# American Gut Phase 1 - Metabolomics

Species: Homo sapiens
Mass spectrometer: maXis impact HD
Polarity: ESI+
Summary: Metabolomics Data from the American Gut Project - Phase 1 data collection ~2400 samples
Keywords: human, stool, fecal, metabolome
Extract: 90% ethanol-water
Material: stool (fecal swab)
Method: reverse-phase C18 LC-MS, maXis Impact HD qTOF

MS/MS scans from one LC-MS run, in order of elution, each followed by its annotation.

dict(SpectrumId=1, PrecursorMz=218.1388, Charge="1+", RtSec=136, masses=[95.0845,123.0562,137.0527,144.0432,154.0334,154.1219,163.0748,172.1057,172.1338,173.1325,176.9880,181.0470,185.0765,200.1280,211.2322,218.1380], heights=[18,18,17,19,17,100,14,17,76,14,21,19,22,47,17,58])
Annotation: Composition C10H20NO4+; not identified further. (p = 0.99).
Peaks:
- 95.0845 C7H11+
- 154.1219 C9H16NO+ (loss of CH2O2 + H2O)
- 172.1338 C9H18NO2+ (loss of CH2O2)
- 200.1280 C10H18NO3+ (loss of H2O)
- 218.1380 precursor

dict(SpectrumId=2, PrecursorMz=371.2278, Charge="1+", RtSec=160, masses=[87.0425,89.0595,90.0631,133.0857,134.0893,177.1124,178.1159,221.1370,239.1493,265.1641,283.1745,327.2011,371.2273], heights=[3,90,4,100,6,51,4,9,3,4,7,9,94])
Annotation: Composition C16H35O9+; not identified further. Likely class: Organooxygen compounds. (p = 0.99).
Peaks:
- 89.0595 C4H9O2+
- 177.1124 C8H17O4+
- 221.1370 C10H21O5+
- 265.1641 C12H25O6+
- 283.1745 C12H27O7+ (loss of C4H8O2)
- 327.2011 C14H31O8+ (loss of C2H4O)
- 371.2273 precursor

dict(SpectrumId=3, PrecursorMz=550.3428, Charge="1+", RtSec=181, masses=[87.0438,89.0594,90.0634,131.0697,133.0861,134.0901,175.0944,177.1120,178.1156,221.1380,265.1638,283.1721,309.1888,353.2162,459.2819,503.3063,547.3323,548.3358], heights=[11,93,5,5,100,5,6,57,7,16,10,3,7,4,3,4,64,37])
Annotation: Likely formula C23H48O13 ([M+NH4]+, ion C23H52NO13+). Likely class: Organooxygen compounds. (p = 0.99).
Peaks:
- 87.0438 C4H7O2+
- 89.0594 C4H9O2+
- 131.0697 C6H11O3+
- 177.1120 C8H17O4+
- 221.1380 C10H21O5+
- 265.1638 C12H25O6+
- 503.3063 C22H47O12+ (loss of CH5NO)
Candidates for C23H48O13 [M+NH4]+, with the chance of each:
- OCCOCCOCCOCCOCCOCCOCCOCCOCCOCCOCCOCO (in silico), p=0.06
- OCCOCCOCCOCCOCCOCCOCCOCCOCCOCCOCC(O)CO (in silico), p=0.05
- something else, p=0.89

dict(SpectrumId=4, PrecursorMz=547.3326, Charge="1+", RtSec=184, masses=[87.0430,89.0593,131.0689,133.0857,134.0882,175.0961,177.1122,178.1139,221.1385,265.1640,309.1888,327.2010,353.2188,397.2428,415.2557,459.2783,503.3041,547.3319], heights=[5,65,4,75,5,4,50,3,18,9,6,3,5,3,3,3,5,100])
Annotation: Composition C24H51O13+; not identified further. (p = 0.99).
Peaks:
- 87.0430 C4H7O2+
- 89.0593 C4H9O2+
- 175.0961 C8H15O4+
- 177.1122 C8H17O4+
- 221.1385 C10H21O5+
- 265.1640 C12H25O6+
- 309.1888 C14H29O7+
- 459.2783 C20H43O11+ (loss of C4H8O2)
- 503.3041 C22H47O12+ (loss of C2H4O)
- 547.3319 precursor

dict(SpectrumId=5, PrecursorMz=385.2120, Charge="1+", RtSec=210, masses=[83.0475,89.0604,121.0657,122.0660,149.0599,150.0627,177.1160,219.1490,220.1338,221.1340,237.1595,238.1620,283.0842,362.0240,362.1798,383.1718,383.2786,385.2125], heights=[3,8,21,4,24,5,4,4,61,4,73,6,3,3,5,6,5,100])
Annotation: Composition C22H29N2O4+; not identified further. (p = 0.99).
Peaks:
- 149.0599 C9H9O2+
- 219.1490 C13H19N2O+
- 220.1338 C13H18NO2+
- 237.1595 C13H21N2O2+
- 385.2125 precursor
